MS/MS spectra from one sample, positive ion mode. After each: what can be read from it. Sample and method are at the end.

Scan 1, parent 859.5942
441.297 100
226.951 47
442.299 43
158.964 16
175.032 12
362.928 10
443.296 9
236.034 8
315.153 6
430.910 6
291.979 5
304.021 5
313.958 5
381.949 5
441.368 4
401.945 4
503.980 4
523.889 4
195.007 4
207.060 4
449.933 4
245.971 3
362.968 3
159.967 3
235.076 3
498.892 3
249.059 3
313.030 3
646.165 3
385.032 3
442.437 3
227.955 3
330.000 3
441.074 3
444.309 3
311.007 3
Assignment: The ion is C52H84NaO8+. Observed at 1.6 min.
Annotated peaks: m/z 315.153 C17H24NaO4+
Candidates for C26H42O4 [2M+Na]+, with the chance of each: Diisononyl phthalate, CC(C)CCCCCCOC(=O)c1ccccc1C(=O)OCCCCCCC(C)C: 0.30; Dinonyl phthalate, CCCCCCCCCOC(=O)c1ccccc1C(=O)OCCCCCCCCC: 0.06; bis(2-ethylheptyl) benzene-1,2-dicarboxylate, CCCCCC(CC)COC(=O)c1ccccc1C(=O)OCC(CC)CCCCC: 0.05; bis(2,6-dimethylheptyl) benzene-1,2-dicarboxylate, CC(C)CCCC(C)COC(=O)c1ccccc1C(=O)OCC(C)CCCC(C)C: 0.05; Di(2,6-dimethyl-4-heptyl) phthalate, CC(C)CC(CC(C)C)OC(=O)c1ccccc1C(=O)OC(CC(C)C)CC(C)C: 0.03; other: 0.51

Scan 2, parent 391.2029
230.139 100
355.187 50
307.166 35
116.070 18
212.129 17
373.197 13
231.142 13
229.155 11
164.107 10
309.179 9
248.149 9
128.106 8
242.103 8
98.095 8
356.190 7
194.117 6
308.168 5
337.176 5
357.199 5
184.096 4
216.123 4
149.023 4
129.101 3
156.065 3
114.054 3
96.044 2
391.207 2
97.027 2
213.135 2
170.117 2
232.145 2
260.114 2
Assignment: Likely formula C17H30N2O8 ([M+H]+, ion C17H31N2O8+). Observed at 2.0 min.
Annotated peaks: m/z 98.095 C6H12N+; m/z 116.070 C5H10NO2+; m/z 128.106 C7H14NO+; m/z 164.107 C10H14NO+; m/z 184.096 C9H14NO3+; m/z 194.117 C11H16NO2+; m/z 216.123 C10H18NO4+; m/z 229.155 C11H21N2O3+; m/z 230.139 C11H20NO4+; m/z 242.103 C11H16NO5+; m/z 248.149 C11H22NO5+; m/z 307.166 C16H23N2O4+ loss of CH8O4; m/z 309.179 C16H25N2O4+ loss of CH6O4; m/z 337.176 C17H25N2O5+ loss of 3 H2O; m/z 355.187 C17H27N2O6+ loss of 2 H2O; m/z 373.197 C17H29N2O7+ loss of H2O; m/z 391.207 C17H31N2O8+ (precursor)
Candidates for C17H30N2O8 [M+H]+, with the chance of each: CC(C)CC(NCC(=O)C(O)C(O)C(O)CO)C(=O)N1CCCC1C(=O)O (in silico): 0.17; CCC(C)C(NCC(=O)C(O)C(O)C(O)CO)C(=O)N1CCCC1C(=O)O (in silico): 0.03; other: 0.80

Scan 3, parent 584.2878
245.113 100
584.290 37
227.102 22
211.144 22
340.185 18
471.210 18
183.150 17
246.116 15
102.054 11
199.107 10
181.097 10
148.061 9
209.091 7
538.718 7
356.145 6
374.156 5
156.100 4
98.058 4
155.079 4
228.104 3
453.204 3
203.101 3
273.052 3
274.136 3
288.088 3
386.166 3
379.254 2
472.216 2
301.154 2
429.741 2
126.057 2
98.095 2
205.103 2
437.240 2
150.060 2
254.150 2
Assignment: Likely formula C26H41N5O10 ([M+H]+, ion C26H42N5O10+). Observed at 3.7 min.
Annotated peaks: m/z 102.054 C4H8NO2+; m/z 156.100 C8H14NO2+; m/z 181.097 C9H13N2O2+; m/z 183.150 C10H19N2O+; m/z 199.107 C9H15N2O3+; m/z 209.091 C10H13N2O3+; m/z 227.102 C10H15N2O4+; m/z 356.145 C15H22N3O7+; m/z 584.290 C26H42N5O10+ (precursor)
Candidates for C26H41N5O10 [M+H]+, with the chance of each: CCC(C)C(N)C(=O)N1CCCC1C(=O)NC(CCC(=O)O)C(=O)N1CCCC1C(=O)NC(CCC(=O)O)C(=O)O (in silico): 0.10; CC(C)CC(N)C(=O)N1CCCC1C(=O)NC(CCC(=O)O)C(=O)N1CCCC1C(=O)NC(CCC(=O)O)C(=O)O (in silico): 0.04; other: 0.86

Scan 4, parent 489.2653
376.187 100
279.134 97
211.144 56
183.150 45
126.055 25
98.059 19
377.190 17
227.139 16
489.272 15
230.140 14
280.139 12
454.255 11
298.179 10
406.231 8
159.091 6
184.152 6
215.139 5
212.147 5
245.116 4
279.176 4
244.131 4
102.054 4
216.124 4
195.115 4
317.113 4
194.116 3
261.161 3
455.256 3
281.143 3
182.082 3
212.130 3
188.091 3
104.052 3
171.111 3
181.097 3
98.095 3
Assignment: Likely formula C25H36N4O6 ([M+H]+, ion C25H37N4O6+). Likely class: Polypeptides. Observed at 4.0 min.
Annotated peaks: m/z 98.059 C5H8NO+; m/z 102.054 C4H8NO2+; m/z 126.055 C6H8NO2+; m/z 159.091 C10H11N2+; m/z 183.150 C10H19N2O+; m/z 211.144 C11H19N2O2+; m/z 215.139 C10H19N2O3+; m/z 216.124 C10H18NO4+; m/z 227.139 C11H19N2O3+; m/z 244.131 C15H18NO2+; m/z 245.116 C15H17O3+; m/z 279.176 C13H27O6+; m/z 298.179 C19H24NO2+; m/z 406.231 C21H32N3O5+ loss of C4H5NO; m/z 489.272 C25H37N4O6+ (precursor)
Candidates for C25H36N4O6 [M+H]+, with the chance of each: CCC(C)C(N)C(=O)N1CCCC1C(=O)N1CCCC1C(=O)NC(Cc1ccc(O)cc1)C(=O)O (in silico): 0.07; CC(C)CC(N)C(=O)N1CCCC1C(=O)N1CCCC1C(=O)NC(Cc1ccc(O)cc1)C(=O)O (in silico): 0.05; other: 0.88

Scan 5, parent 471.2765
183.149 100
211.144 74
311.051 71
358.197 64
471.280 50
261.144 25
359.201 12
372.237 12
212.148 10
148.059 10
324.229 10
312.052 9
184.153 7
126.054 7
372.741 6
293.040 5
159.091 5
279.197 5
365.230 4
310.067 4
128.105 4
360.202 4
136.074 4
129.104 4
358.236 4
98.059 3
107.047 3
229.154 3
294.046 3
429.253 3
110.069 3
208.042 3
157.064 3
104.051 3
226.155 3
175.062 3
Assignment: Likely formula C22H38N4O7 ([M+H]+, ion C22H39N4O7+). Observed at 4.4 min.
Annotated peaks: m/z 126.054 C6H8NO2+; m/z 148.059 C5H10NO4+; m/z 159.091 C10H11N2+; m/z 183.149 C10H19N2O+; m/z 211.144 C11H19N2O2+; m/z 261.144 C11H21N2O5+; m/z 372.237 C19H34NO6+ loss of C3H5N3O; m/z 471.280 C22H39N4O7+ (precursor)

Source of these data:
Organism or sample type: Photorhabdus or Xenorhabdus
Instrument: impact
Preparation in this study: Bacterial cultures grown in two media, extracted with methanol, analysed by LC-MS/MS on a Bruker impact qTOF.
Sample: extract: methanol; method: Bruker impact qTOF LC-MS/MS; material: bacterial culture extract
Dataset: PhotoXeno Thai screen
